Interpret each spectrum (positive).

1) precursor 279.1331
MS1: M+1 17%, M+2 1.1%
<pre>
53.039; 219 C4H5+
54.947; 120
55.055; 368 C4H7+
56.050; 221 C3H6N+
65.039; 133 C5H5+
67.042; 173
67.055; 658 C5H7+
69.937; 117
80.050; 420 C5H6N+
82.065; 999 C5H8N+
84.081; 647 C5H10N+
91.055; 158 C7H7+
91.950; 182
94.065; 602 C6H8N+
96.081; 167 C6H10N+
110.060; 184 C6H8NO+
120.081; 294 C8H10N+
122.060; 347 C7H8NO+
128.071; 143 C6H10NO2+
131.074; 145 C9H9N+•
132.081; 291 C9H10N+
134.097; 250 C9H12N+
146.097; 309 C10H12N+
148.112; 470 C10H14N+
175.123; 321 C11H15N2+
193.904; 137
237.124; 171 C12H17N2O3+ (C2H2O lost)
279.135; 152 precursor
</pre>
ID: The ion is C14H19N2O4+. This ion alone may not settle the call. Confidence 0.90. Observed at 1.7 min. Energy setting: 53.

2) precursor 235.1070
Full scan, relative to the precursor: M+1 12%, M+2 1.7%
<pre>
55.055; 104 C4H7+
58.923; 84
60.033; 86
65.039; 727 C5H5+
90.034; 108 C6H4N+
91.055; 984 C7H7+
92.050; 868 C6H6N+
120.045; 999 C7H6NO+
155.931; 98
</pre>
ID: Best ion formula, uncertain: C12H15N2O3+. Confidence 0.60. Observed at 1.5 min. Energy setting: 53.

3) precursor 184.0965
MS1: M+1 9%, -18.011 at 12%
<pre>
53.039; 158 C4H5+
53.953; 101
79.054; 471 C6H7+
81.070; 999 C6H9+
95.051; 104
109.065; 756 C7H9O+ (C2H5NO2 lost)
</pre>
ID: The ion is C9H14NO3+. Likely class: Carboxylic acids and derivatives. Confidence 1.00. Observed at 1.5 min. Energy setting: 53.

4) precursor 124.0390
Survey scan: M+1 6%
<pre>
53.039; 72 C4H5+ (C2HNO2 lost)
68.050; 12 C4H6N+ (C2O2 lost)
78.034; 34 C5H4N+ (CH2O2 lost)
79.042; 18
80.050; 443 C5H6N+ (CO2 lost)
81.053; 37
96.045; 382 C5H6NO+ (CO lost)
97.048; 17
124.040; 999 precursor
</pre>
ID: [M+H]+ of nicotinic acid (C6H5NO2); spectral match. O=C(O)c1cccnc1 Alternative with the same formula: Isonicotinic acid (O=C(O)c1ccncc1). Compound class: Organoheterocyclic compounds > Pyridines and derivatives. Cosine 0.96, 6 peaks. Observed at 1.5 min. Energy setting: 53.

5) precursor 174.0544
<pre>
69.016; 146
91.054; 167 C7H7+ (C3HNO2 lost)
91.950; 208
108.922; 163
128.049; 402 C9H6N+ (CH2O2 lost)
144.081; 205
146.060; 999 C9H8NO+ (CO lost)
158.095; 178
</pre>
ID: C10H8NO2+; most likely C10H7NO2 as [M+H]+. No structure assigned. Confidence 0.97. Observed at 1.5 min. Energy setting: 53.
Possible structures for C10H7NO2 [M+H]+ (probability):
1-Nitroso-2-naphthol, O=Nc1c(O)ccc2ccccc12, p=28%
2-quinolinecarboxylic acid, O=C(O)c1ccc2ccccc2n1, p=7%
Quinoline-3-carboxylic acid, O=C(O)c1cnc2ccccc2c1, p=4%
none of these, p=61%

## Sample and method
Source: Rattus norvegicus
Instrument: Thermo Q Exactive Orbitrap
Study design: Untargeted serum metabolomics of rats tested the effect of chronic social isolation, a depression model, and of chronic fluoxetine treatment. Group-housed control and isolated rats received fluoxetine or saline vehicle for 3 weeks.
Health: control (group housed)
Treatment: vehicle (saline)
Material: serum
Time: 3 weeks treatment
Sample: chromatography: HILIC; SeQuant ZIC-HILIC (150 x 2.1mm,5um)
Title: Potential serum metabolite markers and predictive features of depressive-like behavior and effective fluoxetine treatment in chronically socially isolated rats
